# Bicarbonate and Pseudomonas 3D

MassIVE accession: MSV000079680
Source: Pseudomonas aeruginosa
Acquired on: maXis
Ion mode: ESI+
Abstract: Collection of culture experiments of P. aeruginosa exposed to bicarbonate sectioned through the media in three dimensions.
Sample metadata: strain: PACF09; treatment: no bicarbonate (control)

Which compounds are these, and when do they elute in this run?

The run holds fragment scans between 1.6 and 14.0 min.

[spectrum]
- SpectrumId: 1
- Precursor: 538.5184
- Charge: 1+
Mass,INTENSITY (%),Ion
184.0773,13,
264.2675,100,C18H34N+
265.2710,22,
282.2756,19,
289.1566,15,
294.1671,12,
311.3165,12,
313.2112,13,
354.2116,12,
425.2711,12,
454.2246,14,
455.1614,12,
498.1396,14,
536.3146,12,
Head-group and chain ions give ceramide: Cer 18:1;O2/16:0, C34H67NO3, [M+H]+. Double-bond positions are not determined. Retention 437 s.

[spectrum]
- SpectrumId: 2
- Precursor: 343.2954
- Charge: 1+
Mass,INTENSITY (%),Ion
82.0788,5,
85.1017,6,C6H13+
95.0858,7,C7H11+
97.1062,6,
99.0788,5,
109.1014,7,C8H13+
123.1169,4,C9H15+
183.1728,10,C12H23O+ loss of C7H16N2O2
184.1772,4,
240.2319,100,C15H30NO+ loss of C4H9NO2
241.2344,28,
241.2713,5,
244.1654,8,
302.1465,4,
The ion is C19H39N2O3+. Class: Carboxylic acids and derivatives. Estimated probability 1.00. Retention 330 s.

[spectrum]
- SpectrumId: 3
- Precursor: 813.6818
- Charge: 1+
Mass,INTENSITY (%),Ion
86.0960,11,C5H12N+
168.1118,5,
177.1093,13,
184.0735,100,C5H15NO4P+
185.0762,11,
207.9973,6,
219.1066,5,
274.0935,7,
319.2612,8,C21H35O2+
449.3574,7,
573.5018,6,C34H70O4P+
633.5863,8,
673.6478,7,
713.5233,5,
sphingomyelin; SM 42:2;O2; C47H93N2O6P; [M+H]+. Retention 525 s.

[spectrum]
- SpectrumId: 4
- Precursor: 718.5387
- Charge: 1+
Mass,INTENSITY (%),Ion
153.0627,17,
184.0628,17,
184.1198,20,
225.7805,18,
265.2480,29,
281.2011,17,
339.2678,21,
403.2639,19,
405.2141,17,
463.0574,18,
494.4153,20,
577.5151,100,C37H69O4+ loss of C2H8NO4P
578.5164,60,C36H68NO4+ loss of C3H9O4P
681.4135,18,
Fragments are those of a phosphatidylethanolamine. Mass fits PE 34:1, C39H76NO8P, as [M+H]+. Sum composition; the individual chains are not resolved. Retention 417 s.

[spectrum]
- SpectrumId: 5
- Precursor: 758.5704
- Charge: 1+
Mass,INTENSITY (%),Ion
177.1156,8,
184.0727,100,C5H15NO4P+
185.0759,19,
231.0921,8,
390.2892,9,
391.2771,9,
393.2124,8,
393.2597,8,C30H33+
411.9845,10,
429.3964,8,
463.1216,8,
681.5173,8,C40H74O6P+ loss of C2H7NO2
698.4708,8,
758.5612,18,C42H81NO8P+ precursor
[M+H]+ of PC 34:2, C42H80NO8P (rule-based lipid annotation). Only the total of carbons and double bonds is known. Retention 455 s.
